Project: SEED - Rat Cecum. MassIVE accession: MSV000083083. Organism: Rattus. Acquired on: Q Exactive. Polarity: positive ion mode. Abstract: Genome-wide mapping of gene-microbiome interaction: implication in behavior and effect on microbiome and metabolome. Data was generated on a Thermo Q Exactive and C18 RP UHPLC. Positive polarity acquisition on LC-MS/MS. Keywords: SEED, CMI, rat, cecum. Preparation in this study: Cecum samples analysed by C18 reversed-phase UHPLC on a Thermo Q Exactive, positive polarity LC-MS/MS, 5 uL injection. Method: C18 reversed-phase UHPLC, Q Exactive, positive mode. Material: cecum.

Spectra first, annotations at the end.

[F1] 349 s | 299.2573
mz:57.0704 ab:332 <C4H9+>
mz:69.0703 ab:122 <C5H9+>
mz:71.0858 ab:248 <C5H11+>
mz:81.0701 ab:105 <C6H9+>
mz:83.0855 ab:84 <C6H11+>
mz:85.1014 ab:144 <C6H13+>
mz:95.0853 ab:111 <C7H11+>
mz:109.1013 ab:92 <C8H13+>
mz:123.1173 ab:75 <C9H15+>
mz:230.0039 ab:59
mz:299.2573 ab:999 <C18H35O3+ (precursor)>
[F2] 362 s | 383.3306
mz:69.0022 ab:65
mz:69.0703 ab:84 <C5H9+>
mz:81.0701 ab:93 <C6H9+>
mz:95.0857 ab:116 <C7H11+>
mz:145.1013 ab:100 <C11H13+>
mz:147.1177 ab:76 <C11H15+>
mz:159.1174 ab:101 <C12H15+>
mz:161.1319 ab:81 <C12H17+>
mz:356.0473 ab:73
mz:383.3318 ab:999 <C27H43O+ (precursor)>
[F3] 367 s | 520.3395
mz:60.0812 ab:47 <C3H10N+>
mz:86.0966 ab:191 <C5H12N+>
mz:94.8913 ab:41
mz:104.1070 ab:823 <C5H14NO+>
mz:124.9997 ab:61 <C2H6O4P+>
mz:146.9821 ab:69
mz:184.0733 ab:999 <C5H15NO4P+>
mz:258.7761 ab:45
mz:372.0257 ab:50
mz:412.0009 ab:52
mz:520.3398 ab:54 <C26H51NO7P+ (precursor)>
[F4] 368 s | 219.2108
mz:67.0546 ab:205 <C5H7+>
mz:69.0701 ab:75 <C5H9+>
mz:79.0545 ab:80 <C6H7+>
mz:81.0698 ab:277 <C6H9+>
mz:93.0700 ab:287 <C7H9+>
mz:95.0855 ab:265 <C7H11+>
mz:107.0854 ab:240 <C8H11+>
mz:109.1013 ab:213 <C8H13+>
mz:121.1010 ab:475 <C9H13+ loss of C7H14>
mz:123.1168 ab:164 <C9H15+ loss of C7H12>
mz:135.1164 ab:462 <C10H15+ loss of C6H12>
mz:149.1326 ab:408 <C11H17+ loss of C5H10>
mz:163.1478 ab:256 <C12H19+ loss of C4H8>
mz:219.2108 ab:999 <C16H27+ (precursor)>
[F5] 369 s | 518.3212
mz:57.0704 ab:113 <C4H9+>
mz:71.0859 ab:108 <C5H11+>
mz:86.0965 ab:336 <C5H12N+>
mz:104.1071 ab:155 <C5H14NO+>
mz:146.9814 ab:999 <C2H5NaO4P+>
mz:313.2739 ab:403 <C19H37O3+>
mz:333.1859 ab:69
mz:359.8822 ab:82
mz:459.2472 ab:424 <C21H41NaO7P+ loss of C3H9N>

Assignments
F1 (299.2573): Composition C18H35O3+; not identified further. (p = 1.00)
F2 (383.3306): Composition C27H43O+; not identified further. (p = 0.96).
Ranked candidates: 25-epoxycholesterol, CC(CCC1OC1(C)C)C1CCC2C3CC=C4CC(O)CCC4(C)C3CCC12C as [M+H-H2O]+ (12%); CC(C)C(=O)CCC(C)C1CCC2C3=CC=C4CCCCC4(C)C3CCC21C as [M+H]+ (9%); CC(C)=CCCC(C)C1CCC2C3=CCC4CC(O)C=CC4(C)C3CCC21C as [M+H]+ (8%); CC(=CO)CCCC(C)C1CCC2C3=CC=C4CCCCC4(C)C3CCC21C as [M+H]+ (6%); none of these (65%)
F3 (520.3395): Ion C26H51NO7P+, likely [M+H]+ of C26H50NO7P; structure open.
F4 (219.2108): Composition C16H27+; not identified further.
F5 (518.3212): Tentative: LPC 16:0 (C24H50NO7P, [M+Na]+).
